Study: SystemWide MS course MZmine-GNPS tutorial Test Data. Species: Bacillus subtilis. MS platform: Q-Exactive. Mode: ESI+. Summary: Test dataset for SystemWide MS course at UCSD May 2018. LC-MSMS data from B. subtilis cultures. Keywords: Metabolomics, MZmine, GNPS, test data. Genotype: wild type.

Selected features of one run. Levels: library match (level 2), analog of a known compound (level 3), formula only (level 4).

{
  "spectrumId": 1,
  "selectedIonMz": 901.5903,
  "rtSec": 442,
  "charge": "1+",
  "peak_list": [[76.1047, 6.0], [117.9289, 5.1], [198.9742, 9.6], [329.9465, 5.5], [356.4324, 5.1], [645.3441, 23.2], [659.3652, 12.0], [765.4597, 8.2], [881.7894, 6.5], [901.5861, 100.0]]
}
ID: Unknown.

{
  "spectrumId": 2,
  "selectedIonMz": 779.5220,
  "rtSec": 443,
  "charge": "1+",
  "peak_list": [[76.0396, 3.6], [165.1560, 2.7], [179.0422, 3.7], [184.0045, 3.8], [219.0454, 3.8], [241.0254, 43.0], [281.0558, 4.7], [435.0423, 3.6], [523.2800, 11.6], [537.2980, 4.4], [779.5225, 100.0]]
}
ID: No confident match or formula.

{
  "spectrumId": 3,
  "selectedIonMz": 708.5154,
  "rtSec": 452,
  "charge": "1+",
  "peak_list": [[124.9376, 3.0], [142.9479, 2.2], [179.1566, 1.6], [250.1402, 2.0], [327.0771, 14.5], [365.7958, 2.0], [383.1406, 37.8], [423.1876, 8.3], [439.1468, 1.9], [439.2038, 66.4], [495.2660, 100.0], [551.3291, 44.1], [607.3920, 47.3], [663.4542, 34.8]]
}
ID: Unassigned.

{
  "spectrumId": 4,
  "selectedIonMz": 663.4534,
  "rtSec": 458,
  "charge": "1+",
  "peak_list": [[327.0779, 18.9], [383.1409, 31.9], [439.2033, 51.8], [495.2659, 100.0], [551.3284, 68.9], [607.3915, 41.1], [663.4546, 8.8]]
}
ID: [M+H]+, C42H63O4P, CC(C)(C)c1ccc(OP(=O)(Oc2ccc(C(C)(C)C)cc2C(C)(C)C)Oc2ccc(C(C)(C)C)cc2C(C)(C)C)c(C(C)(C)C)c1, Tris(2,4-di-tert-butylphenyl)phosphate [level 2]. Compound class: Organic acids and derivatives / Organic phosphoric acids and derivatives.
Peak assignments: 383.1409 C22H24O4P+; 439.2033 C26H32O4P+; 495.2659 C30H40O4P+ (C12H24 lost); 551.3284 C34H48O4P+ (C8H16 lost); 607.3915 C38H56O4P+ (C4H8 lost); 663.4546 C42H64O4P+ precursor

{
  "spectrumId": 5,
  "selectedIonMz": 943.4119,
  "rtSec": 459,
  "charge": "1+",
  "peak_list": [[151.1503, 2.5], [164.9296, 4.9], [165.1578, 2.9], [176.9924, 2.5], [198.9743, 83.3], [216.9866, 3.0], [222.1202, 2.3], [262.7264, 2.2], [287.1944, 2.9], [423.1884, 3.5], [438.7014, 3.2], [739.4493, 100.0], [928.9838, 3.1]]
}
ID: Not annotated.

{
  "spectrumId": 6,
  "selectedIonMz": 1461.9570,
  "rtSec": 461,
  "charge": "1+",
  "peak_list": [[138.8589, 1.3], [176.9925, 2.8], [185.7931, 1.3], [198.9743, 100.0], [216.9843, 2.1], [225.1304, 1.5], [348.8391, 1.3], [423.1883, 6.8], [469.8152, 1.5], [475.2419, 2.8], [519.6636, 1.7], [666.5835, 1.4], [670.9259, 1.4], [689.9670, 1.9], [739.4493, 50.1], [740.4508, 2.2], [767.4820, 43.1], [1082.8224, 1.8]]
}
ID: Unknown.

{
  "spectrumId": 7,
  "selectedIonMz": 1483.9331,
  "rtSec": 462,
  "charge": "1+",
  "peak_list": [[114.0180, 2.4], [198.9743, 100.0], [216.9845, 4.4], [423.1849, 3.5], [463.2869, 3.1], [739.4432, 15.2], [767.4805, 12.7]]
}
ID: No confident match or formula.

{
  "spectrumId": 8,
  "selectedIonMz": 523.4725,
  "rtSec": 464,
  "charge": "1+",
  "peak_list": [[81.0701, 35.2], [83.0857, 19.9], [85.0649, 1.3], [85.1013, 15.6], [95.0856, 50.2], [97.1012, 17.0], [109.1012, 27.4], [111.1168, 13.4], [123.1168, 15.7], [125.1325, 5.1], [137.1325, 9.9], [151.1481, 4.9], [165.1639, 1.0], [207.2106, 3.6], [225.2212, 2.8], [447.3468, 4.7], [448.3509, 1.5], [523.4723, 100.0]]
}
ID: Best ion formula, uncertain: C33H63O4+.
Peak assignments: 81.0701 C6H9+; 83.0857 C6H11+; 85.1013 C6H13+; 95.0856 C7H11+; 97.1012 C7H13+; 109.1012 C8H13+; 111.1168 C8H15+; 123.1168 C9H15+; 125.1325 C9H17+; 137.1325 C10H17+; 151.1481 C11H19+; 207.2106 C15H27+; 225.2212 C15H29O+; 523.4723 C33H63O4+ precursor
